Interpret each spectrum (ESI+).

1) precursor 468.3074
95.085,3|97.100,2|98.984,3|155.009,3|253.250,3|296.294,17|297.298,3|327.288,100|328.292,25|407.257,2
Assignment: Level 3: LPE 17:0 | C22H46NO7P | [M+H]+. RT = 6.7 min

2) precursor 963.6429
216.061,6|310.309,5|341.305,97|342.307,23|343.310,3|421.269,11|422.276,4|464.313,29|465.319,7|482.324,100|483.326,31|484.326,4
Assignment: Fragments: 482.324 C30H44NO4+, 464.313 C30H42NO3+, 310.309 C20H40NO+, 216.061 C5H15NO6P+. The ion is C46H97N2O14P2+. Likely class: Glycerophospholipids. RT = 7.0 min

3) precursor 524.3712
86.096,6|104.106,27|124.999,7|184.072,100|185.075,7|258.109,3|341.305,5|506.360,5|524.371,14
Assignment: Peaks explained: 184.072 C5H15NO4P+, 124.999 C2H6O4P+, 104.106 C5H14NO+. Lipid: LPC 18:0 (C26H54NO7P, [M+H]+). RT = 7.1 min

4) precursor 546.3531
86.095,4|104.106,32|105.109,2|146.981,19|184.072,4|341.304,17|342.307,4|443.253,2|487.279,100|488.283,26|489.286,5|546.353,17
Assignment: Assigned ions: 341.304 C21H41O3+, 146.981 C2H5NaO4P+, 104.106 C5H14NO+, 86.095 C5H12N+. LPC 18:0, C26H54NO7P, [M+Na]+ (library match). Class: lysophosphatidylcholine. RT = 7.1 min

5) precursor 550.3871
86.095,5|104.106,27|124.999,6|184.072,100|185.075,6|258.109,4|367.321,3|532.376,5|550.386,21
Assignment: Fragment formulas: 184.072 C5H15NO4P+, 124.999 C2H6O4P+, 104.106 C5H14NO+, 86.095 C5H12N+. [M+H]+ of LPC 20:1, C28H56NO7P (rule-based lipid annotation). RT = 7.2 min

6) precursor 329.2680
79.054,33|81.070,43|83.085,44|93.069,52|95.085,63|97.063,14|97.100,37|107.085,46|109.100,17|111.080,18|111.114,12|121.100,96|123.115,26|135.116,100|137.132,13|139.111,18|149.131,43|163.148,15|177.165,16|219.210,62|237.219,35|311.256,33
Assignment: Fragments: 135.116 C10H15+, 121.100 C9H13+, 95.085 C7H11+, 93.069 C7H9+. C19H37O4+; most likely C19H36O4 as [M+H]+. No structure assigned. Likely class: Glycerolipids. RT = 7.3 min

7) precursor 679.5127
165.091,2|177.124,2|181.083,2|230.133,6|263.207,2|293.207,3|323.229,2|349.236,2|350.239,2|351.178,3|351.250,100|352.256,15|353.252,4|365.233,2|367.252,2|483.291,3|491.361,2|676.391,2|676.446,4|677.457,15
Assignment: Lipid MG 16:1 (C19H36O4, [2M+Na]+); chains and positions are not fixed. Another ion of the same compound would help confirm this. RT = 7.3 min

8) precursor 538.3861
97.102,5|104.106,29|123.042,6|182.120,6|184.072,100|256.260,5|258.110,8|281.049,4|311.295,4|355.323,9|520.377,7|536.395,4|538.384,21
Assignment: Peaks explained: 256.260 C16H34NO+, 184.072 C5H15NO4P+, 104.106 C5H14NO+. [M+H]+ of LPC 19:0, C27H56NO7P (rule-based lipid annotation). RT = 7.4 min

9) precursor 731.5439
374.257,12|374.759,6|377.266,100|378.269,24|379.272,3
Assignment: The ion is C42H76NaO8+. RT = 7.6 min

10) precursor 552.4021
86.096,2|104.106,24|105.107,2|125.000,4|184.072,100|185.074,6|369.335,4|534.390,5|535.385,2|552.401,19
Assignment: Fragment formulas: 534.390 C28H57NO6P+, 184.072 C5H15NO4P+, 104.106 C5H14NO+. lysophosphatidylcholine; LPC 20:0; C28H58NO7P; [M+H]+. RT = 7.7 min

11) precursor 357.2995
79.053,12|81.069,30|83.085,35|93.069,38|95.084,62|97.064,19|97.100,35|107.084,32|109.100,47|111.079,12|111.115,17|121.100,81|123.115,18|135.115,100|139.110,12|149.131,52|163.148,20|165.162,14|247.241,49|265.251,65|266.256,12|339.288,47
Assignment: Main product ions: 265.251 C18H33O+, 135.115 C10H15+, 121.100 C9H13+. Lipid MG 18:1 (C21H40O4, [M+H]+), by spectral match. Class: monoacylglycerol. RT = 8.0 min

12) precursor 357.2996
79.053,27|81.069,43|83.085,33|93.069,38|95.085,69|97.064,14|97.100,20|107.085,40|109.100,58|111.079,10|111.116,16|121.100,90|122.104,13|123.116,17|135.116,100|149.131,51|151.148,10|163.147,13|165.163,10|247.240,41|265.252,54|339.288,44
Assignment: Main product ions: 135.116 C10H15+, 121.100 C9H13+, 109.100 C8H13+, 95.085 C7H11+. MG 18:1, C21H40O4, [M+H]+ (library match). Double-bond position and branching are not determined. (monoacylglycerol). RT = 8.0 min

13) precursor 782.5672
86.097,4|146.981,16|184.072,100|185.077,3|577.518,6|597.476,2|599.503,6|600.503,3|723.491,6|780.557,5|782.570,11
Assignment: Fragments: 723.491 C39H73NaO8P+, 146.981 C2H5NaO4P+. The ion is C42H82NNaO8P+. Likely class: Glycerophospholipids. RT = 8.7 min

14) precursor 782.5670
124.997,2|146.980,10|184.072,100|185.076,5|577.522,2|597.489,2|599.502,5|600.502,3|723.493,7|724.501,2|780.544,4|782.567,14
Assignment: The ion is C42H82NNaO8P+. Likely class: Glycerophospholipids. RT = 8.8 min

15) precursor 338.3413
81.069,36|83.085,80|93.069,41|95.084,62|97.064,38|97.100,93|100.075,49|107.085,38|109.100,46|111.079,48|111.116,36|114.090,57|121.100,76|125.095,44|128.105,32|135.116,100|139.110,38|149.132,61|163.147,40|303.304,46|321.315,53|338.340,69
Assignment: Fragment formulas: 149.132 C11H17+, 135.116 C10H15+, 121.100 C9H13+, 97.100 C7H13+, 95.084 C7H11+, 83.085 C6H11+. The ion is C22H44NO+. Likely class: Fatty Acyls. RT = 9.2 min

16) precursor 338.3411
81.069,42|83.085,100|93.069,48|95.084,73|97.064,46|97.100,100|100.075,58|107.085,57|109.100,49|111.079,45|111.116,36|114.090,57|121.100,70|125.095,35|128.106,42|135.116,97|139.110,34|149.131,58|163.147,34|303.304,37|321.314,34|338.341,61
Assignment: Main product ions: 135.116 C10H15+, 97.100 C7H13+, 95.084 C7H11+, 83.085 C6H11+. The ion is C22H44NO+. Likely class: Fatty Acyls. RT = 9.2 min

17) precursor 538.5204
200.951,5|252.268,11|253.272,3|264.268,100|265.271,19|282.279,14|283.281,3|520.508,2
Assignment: Head-group and chain ions give ceramide: Cer 18:1;O2/16:0, C34H67NO3, [M+H]+. RT = 10.8 min

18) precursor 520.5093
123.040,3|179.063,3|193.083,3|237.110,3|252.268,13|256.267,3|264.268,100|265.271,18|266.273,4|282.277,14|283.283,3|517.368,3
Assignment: Lipid: Cer 18:1;O2/16:0 (C34H67NO3, [M+H-H2O]+). RT = 10.8 min

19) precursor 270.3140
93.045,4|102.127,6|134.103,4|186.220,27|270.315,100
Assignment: The ion is C18H40N+. Likely class: Organonitrogen compounds. RT = 11.4 min

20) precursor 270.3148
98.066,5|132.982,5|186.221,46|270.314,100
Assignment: The ion is C18H40N+. Likely class: Organonitrogen compounds. RT = 11.5 min

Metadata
Organism: Mus musculus
Instrument: maXis
Study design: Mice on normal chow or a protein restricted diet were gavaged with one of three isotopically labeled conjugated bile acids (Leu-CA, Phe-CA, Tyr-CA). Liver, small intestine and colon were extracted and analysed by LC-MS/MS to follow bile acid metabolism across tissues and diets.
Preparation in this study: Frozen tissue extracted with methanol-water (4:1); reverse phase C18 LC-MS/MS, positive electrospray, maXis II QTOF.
Extract: methanol-water (4:1)
Medium: protein restricted
Treatment: gavage of labeled Leu-CA
Method: C18 reverse phase, ESI positive, maXis II
Sex: female
Material: small intestine
Latitude and longitude as deposited: 32.88 N, 117.23 W
Dataset: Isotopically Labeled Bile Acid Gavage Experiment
